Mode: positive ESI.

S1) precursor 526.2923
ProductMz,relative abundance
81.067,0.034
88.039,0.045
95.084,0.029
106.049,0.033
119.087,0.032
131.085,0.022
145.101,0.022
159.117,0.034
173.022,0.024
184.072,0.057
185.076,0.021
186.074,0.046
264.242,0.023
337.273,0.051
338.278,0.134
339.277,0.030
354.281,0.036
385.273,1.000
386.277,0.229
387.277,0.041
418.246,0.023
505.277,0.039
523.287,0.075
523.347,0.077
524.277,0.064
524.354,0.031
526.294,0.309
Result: Ion formula C27H45NO7P+; adduct and structure open. Estimated probability 1.00. Retention time: 6.8 min.
Peak assignments: 88.039 C3H6NO2+ | 385.273 C25H37O3+ | 526.294 precursor

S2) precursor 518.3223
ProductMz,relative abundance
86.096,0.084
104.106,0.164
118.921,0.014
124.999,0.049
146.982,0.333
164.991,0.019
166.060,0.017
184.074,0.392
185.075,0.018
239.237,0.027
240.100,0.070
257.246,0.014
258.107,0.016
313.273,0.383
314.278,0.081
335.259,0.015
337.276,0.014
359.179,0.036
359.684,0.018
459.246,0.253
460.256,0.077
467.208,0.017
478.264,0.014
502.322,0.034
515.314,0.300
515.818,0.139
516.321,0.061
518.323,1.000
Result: Ion formula C24H50NNaO7P+; adduct and structure open. Estimated probability 1.00. Retention time: 7.1 min.
Peak assignments: 86.096 C5H12N+ | 146.982 C2H5NaO4P+ | 239.237 C16H31O+ | 313.273 C19H37O3+ | 518.323 precursor

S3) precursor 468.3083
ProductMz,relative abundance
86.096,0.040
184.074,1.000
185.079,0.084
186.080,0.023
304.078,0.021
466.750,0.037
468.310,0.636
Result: Ion formula C22H47NO7P+; adduct and structure open. Likely class: Glycerophospholipids. Estimated probability 1.00. Retention time: 6.2 min.
Peak assignments: 86.096 C5H12N+ | 184.074 C5H15NO4P+ | 468.310 precursor

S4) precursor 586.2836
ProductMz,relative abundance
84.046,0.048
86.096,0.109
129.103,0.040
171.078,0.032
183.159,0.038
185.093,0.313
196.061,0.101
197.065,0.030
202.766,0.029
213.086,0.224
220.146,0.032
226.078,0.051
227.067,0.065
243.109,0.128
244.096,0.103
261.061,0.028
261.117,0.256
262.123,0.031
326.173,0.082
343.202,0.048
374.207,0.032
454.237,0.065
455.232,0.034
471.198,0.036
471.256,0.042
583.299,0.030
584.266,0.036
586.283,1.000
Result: C24H40N7O10+; most likely C24H39N7O10 as [M+H]+. No structure assigned. Likely class: Polypeptides. Estimated probability 0.93. Retention time: 1.5 min.
Chance of each structure for C24H39N7O10 [M+H]+: CC(C)CC(NC(=O)C1CCCN1C(=O)C(N)CC(=O)O)C(=O)NC(CCC(N)=O)C(=O)NC(CC(N)=O)C(=O)O (in silico), p=0.12 | none of these, p=0.88
Peak assignments: 86.096 C5H12N+ | 129.103 C6H13N2O+ | 185.093 C8H13N2O3+ | 213.086 C9H13N2O4+ | 220.146 C14H20O2+• | 243.109 C9H15N4O4+ | 244.096 C12H12N4O2+• | 343.202 C20H27N2O3+ | 374.207 C20H28N3O4+ | 471.256 C20H35N6O7+ | 586.283 precursor

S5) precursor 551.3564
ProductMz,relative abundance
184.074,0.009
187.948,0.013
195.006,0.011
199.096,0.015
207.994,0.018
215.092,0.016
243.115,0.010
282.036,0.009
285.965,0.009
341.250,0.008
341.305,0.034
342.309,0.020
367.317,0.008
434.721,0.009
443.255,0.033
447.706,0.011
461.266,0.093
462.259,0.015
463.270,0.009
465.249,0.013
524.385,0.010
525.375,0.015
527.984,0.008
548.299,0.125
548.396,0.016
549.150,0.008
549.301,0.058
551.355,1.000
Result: No annotation. Retention time: 8.1 min.

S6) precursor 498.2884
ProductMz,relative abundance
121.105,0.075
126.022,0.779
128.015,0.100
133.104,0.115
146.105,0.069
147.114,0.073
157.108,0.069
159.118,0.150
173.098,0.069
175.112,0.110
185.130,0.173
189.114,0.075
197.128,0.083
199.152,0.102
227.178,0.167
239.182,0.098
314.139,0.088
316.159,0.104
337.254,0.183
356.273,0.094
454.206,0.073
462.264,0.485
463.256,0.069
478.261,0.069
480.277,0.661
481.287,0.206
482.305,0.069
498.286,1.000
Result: Ion formula C26H44NO6S+; adduct and structure open. Likely class: Steroids and steroid derivatives. May be an in-source fragment. Estimated probability 0.99. Retention time: 3.6 min.
Peak assignments: 126.022 C2H8NO3S+ | 133.104 C7H17S+ | 159.118 C12H15+ | 175.112 C12H15O+ | 199.152 C12H23S+ | 239.182 C15H27S+ | 316.159 C15H26NO4S+ | 337.254 C24H33O+ | 480.277 C26H42NO5S+ loss of H2O | 481.287 C26H43NO5S+• | 498.286 precursor

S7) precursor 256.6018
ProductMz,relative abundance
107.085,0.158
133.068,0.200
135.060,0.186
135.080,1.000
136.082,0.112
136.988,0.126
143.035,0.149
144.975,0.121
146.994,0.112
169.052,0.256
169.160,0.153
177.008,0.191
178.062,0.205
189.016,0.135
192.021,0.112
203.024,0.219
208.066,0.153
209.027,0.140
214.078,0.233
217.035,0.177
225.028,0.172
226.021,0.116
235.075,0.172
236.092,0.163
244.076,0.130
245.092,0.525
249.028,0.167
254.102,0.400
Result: No confident match or formula. Retention time: 6.1 min.

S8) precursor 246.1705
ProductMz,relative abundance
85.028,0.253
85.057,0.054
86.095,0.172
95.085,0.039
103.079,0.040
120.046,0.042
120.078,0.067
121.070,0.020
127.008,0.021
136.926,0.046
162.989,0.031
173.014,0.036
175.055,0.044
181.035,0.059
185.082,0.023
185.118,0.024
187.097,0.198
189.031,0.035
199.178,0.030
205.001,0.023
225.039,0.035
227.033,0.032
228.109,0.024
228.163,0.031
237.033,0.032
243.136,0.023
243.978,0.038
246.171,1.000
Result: Ion formula C12H24NO4+; adduct and structure open. Estimated probability 0.94. Retention time: 1.7 min.
Peak assignments: 85.028 C4H5O2+ | 86.095 C5H12N+ | 95.085 C7H11+ | 185.118 C10H17O3+ loss of C2H7NO | 187.097 C9H15O4+ loss of C3H9N | 246.171 precursor

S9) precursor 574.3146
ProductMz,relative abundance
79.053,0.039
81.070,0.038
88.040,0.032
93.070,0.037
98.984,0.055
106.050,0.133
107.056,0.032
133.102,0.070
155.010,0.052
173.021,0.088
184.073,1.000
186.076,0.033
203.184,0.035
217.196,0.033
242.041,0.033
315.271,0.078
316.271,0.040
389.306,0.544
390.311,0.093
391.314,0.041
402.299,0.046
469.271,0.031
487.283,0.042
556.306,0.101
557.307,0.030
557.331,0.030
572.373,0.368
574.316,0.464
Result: [M+H]+ of LPS 22:4, C28H48NO9P. Estimated probability 0.91. Retention time: 7.5 min.
Peak assignments: 98.984 H4O4P+ | 106.050 C3H8NO3+ | 133.102 C10H13+ | 155.010 C3H8O5P+ | 173.021 C3H10O6P+ | 184.073 C5H15NO4P+ | 389.306 C25H41O3+ | 402.299 C25H40NO3+ | 487.283 C25H44O7P+ loss of C3H5NO2 | 574.316 precursor

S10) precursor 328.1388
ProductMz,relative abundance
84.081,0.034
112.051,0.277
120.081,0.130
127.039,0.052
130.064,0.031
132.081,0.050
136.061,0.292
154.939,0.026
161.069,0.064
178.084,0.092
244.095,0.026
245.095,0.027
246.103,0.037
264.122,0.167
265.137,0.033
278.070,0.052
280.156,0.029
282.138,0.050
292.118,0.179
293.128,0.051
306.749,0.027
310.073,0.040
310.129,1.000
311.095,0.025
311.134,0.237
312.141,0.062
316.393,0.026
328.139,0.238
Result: Ion formula C15H22NO7+; adduct and structure open. Estimated probability 0.94. Retention time: 1.4 min.
Peak assignments: 120.081 C8H10N+ | 127.039 C6H7O3+ | 132.081 C9H10N+ | 136.061 C4H10NO4+ | 292.118 C15H18NO5+ loss of 2 H2O | 310.129 C15H20NO6+ loss of H2O | 328.139 precursor

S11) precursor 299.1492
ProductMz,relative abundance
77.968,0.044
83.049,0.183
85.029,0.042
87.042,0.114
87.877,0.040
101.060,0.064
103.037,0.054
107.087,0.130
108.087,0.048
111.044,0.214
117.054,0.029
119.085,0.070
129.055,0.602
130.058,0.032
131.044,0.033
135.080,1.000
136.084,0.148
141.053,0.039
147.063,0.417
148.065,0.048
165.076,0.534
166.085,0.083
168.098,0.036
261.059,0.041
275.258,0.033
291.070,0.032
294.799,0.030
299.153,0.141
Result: C15H23O6+; most likely C15H22O6 as [M+H]+. No structure assigned. Estimated probability 0.93. Retention time: 2.7 min.
Chance of each structure for C15H22O6 [M+H]+: Cc1ccc(C2OCC(O)C(C(O)C(O)CO)O2)cc1C, p=0.08 | Cc1ccc(C2OC(CO)C(O)C(C(O)CO)O2)cc1C, p=0.08 | Cc1ccc(C2OCC(O)C(C(O)C(O)CO)O2)c(C)c1, p=0.06 | none of these, p=0.78
Peak assignments: 83.049 C5H7O+ | 85.029 C4H5O2+ | 101.060 C5H9O2+ | 111.044 C6H7O2+ | 129.055 C6H9O3+ | 135.080 C9H11O+ | 165.076 C6H13O5+

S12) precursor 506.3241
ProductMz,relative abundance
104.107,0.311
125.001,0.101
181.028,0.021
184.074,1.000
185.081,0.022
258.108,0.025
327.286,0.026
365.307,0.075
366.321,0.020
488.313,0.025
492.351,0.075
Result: Ion formula C25H49NO7P+; adduct and structure open. Likely class: Glycerophospholipids. Estimated probability 0.99. Retention time: 7.7 min.
Peak assignments: 104.107 C5H14NO+ | 125.001 C2H6O4P+ | 184.074 C5H15NO4P+

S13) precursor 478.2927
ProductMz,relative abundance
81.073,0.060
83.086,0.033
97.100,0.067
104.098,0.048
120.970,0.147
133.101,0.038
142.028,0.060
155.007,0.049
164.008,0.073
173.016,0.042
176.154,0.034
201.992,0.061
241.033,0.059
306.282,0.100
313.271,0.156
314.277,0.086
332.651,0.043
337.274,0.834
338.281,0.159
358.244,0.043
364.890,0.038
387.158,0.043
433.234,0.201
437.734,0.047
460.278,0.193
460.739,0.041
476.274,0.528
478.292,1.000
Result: Level 3: LPE 18:2 | C23H44NO7P | [M+H]+. Double-bond position and branching are not determined. Retention time: 7.0 min.
Peak assignments: 133.101 C10H13+ | 337.274 C21H37O3+ | 433.234 C21H38O7P+ loss of C2H7N | 478.292 precursor

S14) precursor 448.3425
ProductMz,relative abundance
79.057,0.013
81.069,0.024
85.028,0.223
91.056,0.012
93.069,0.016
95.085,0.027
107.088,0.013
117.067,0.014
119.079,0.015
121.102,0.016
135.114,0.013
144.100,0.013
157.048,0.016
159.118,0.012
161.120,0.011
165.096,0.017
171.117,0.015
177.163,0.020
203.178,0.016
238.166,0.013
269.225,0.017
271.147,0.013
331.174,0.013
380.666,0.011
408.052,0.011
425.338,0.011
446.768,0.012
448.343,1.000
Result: Ion formula C27H46NO4+; adduct and structure open. Estimated probability 0.99. Retention time: 7.3 min.
Peak assignments: 81.069 C6H9+ | 85.028 C4H5O2+ | 95.085 C7H11+ | 171.117 C13H15+ | 448.343 precursor

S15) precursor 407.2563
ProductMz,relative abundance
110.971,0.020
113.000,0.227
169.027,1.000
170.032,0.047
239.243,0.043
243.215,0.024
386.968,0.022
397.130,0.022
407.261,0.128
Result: Ion formula C20H40O6P+; adduct and structure open. This ion alone may not settle the call. Estimated probability 0.95. Retention time: 8.3 min.
Peak assignments: 113.000 CH6O4P+ | 169.027 C4H10O5P+

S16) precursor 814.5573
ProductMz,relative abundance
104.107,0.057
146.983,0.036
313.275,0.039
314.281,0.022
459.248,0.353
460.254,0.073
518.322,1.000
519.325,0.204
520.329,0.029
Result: Not annotated. Retention time: 7.2 min.

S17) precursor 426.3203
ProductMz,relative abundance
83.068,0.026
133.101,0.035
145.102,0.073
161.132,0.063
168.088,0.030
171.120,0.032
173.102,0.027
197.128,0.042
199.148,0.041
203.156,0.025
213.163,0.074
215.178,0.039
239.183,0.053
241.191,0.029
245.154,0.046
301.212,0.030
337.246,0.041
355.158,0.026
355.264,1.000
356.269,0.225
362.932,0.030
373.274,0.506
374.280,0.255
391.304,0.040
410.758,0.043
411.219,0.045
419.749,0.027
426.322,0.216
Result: [M+NH4]+ of C24H40O5: cholic acid, CC(CCC(=O)O)C1CCC2C3C(O)CC4CC(O)CCC4(C)C3CC(O)C12C, or an isomer much like it. Estimated probability 0.94. Retention time: 5.3 min.
Chance of each structure for C24H40O5 [M+NH4]+: cholic acid, CC(CCC(=O)O)C1CCC2C3C(O)CC4CC(O)CCC4(C)C3CC(O)C12C, p=0.32 | Muricholic acid, CC(CCC(=O)O)C1CCC2C3C(O)C(O)C4CC(O)CCC4(C)C3CCC12C, p=0.10 | CC(CCC(=O)O)C1C(O)CC2C3C(O)CC4CCCCC4(C)C3CC(O)C21C, p=0.07 | CC(CCC(=O)O)C1CC(O)C2C3CCC4CC(O)CCC4(C)C3C(O)CC12C, p=0.05 | 1,3,12-Trihydroxycholan-24-oic acid, CC(CCC(=O)O)C1CCC2C3CCC4CC(O)CC(O)C4(C)C3CC(O)C12C, p=0.04 | none of these, p=0.42
Peak assignments: 145.102 C11H13+ | 161.132 C12H17+ | 199.148 C15H19+ | 355.264 C24H35O2+ loss of H9NO3 | 373.274 C24H37O3+ loss of 2 H2O + NH3 | 426.322 precursor

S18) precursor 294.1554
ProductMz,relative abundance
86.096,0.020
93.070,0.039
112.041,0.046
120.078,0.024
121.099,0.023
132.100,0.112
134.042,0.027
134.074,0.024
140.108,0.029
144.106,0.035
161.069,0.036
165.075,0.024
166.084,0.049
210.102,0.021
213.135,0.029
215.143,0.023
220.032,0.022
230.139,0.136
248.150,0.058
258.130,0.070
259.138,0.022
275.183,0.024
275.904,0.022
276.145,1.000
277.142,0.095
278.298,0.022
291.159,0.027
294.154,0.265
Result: Ion formula C12H24NO7+; adduct and structure open. Estimated probability 0.96. Retention time: 0.6 min.
Peak assignments: 230.139 C11H20NO4+ loss of CH2O2 + H2O | 248.150 C11H22NO5+ loss of CH2O2 | 276.145 C12H22NO6+ loss of H2O | 294.154 precursor

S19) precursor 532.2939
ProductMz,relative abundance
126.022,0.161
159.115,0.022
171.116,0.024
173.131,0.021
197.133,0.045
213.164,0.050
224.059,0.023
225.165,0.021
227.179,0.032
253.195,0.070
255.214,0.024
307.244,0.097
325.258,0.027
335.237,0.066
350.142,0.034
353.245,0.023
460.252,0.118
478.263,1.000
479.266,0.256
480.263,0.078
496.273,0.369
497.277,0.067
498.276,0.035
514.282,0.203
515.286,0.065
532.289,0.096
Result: Ion formula C26H46NO8S+; adduct and structure open. Estimated probability 0.99. Retention time: 3.8 min.
Peak assignments: 126.022 C2H8NO3S+ | 197.133 C15H17+ | 213.164 C16H21+ | 253.195 C19H25+ | 335.237 C24H31O+ | 460.252 C26H38NO4S+ loss of H8O4 | 478.263 C26H40NO5S+ loss of 3 H2O | 480.263 C22H42NO8S+ loss of C4H4 | 496.273 C26H42NO6S+ loss of 2 H2O | 514.282 C26H44NO7S+ loss of H2O | 532.289 precursor

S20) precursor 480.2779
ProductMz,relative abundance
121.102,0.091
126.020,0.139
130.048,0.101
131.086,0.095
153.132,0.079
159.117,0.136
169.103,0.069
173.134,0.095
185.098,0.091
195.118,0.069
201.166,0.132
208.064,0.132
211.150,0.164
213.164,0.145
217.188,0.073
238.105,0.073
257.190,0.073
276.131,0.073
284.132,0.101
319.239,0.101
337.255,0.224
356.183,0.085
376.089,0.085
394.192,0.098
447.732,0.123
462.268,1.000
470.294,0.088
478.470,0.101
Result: Ion formula C26H42NO5S+; adduct and structure open. May be an in-source fragment. Estimated probability 0.99. Retention time: 4.2 min.
Peak assignments: 121.102 C9H13+ | 131.086 C10H11+ | 159.117 C12H15+ | 195.118 C15H15+ | 208.064 C7H14NO4S+ | 213.164 C16H21+ | 257.190 C18H25O+ | 284.132 C14H22NO3S+ | 462.268 C26H40NO4S+ loss of H2O

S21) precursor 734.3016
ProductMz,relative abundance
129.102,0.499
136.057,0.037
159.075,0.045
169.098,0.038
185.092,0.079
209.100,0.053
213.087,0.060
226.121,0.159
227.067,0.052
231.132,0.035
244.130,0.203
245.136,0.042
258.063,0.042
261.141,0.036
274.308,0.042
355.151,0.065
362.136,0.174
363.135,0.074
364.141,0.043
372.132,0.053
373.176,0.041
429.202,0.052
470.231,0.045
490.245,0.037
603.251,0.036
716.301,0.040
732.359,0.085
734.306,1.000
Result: No confident match or formula. Retention time: 1.6 min.

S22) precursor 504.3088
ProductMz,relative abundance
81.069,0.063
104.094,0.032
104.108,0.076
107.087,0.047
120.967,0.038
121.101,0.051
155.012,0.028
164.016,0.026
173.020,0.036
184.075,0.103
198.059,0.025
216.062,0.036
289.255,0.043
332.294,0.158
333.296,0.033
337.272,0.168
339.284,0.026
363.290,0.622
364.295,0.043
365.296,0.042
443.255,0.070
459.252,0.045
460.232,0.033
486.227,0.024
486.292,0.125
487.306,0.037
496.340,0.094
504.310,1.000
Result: Ion formula C25H47NO7P+; adduct and structure open. Estimated probability 1.00. Retention time: 7.2 min.
Peak assignments: 121.101 C9H13+ | 173.020 C3H10O6P+ | 184.075 C12H10NO+ | 332.294 C22H38NO+ | 363.290 C23H39O3+ | 443.255 C23H40O6P+ loss of C2H7NO | 459.252 C23H40O7P+ loss of C2H7N | 504.310 precursor

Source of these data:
Sample origin: Mus musculus
Acquired on: maXis
Study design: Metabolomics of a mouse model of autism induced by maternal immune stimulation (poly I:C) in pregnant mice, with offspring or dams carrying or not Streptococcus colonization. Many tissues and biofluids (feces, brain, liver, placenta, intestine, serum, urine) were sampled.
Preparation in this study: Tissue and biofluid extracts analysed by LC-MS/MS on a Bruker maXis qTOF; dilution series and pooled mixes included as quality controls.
Material: small intestine
Treatment: poly I:C, no Streptococcus
Project: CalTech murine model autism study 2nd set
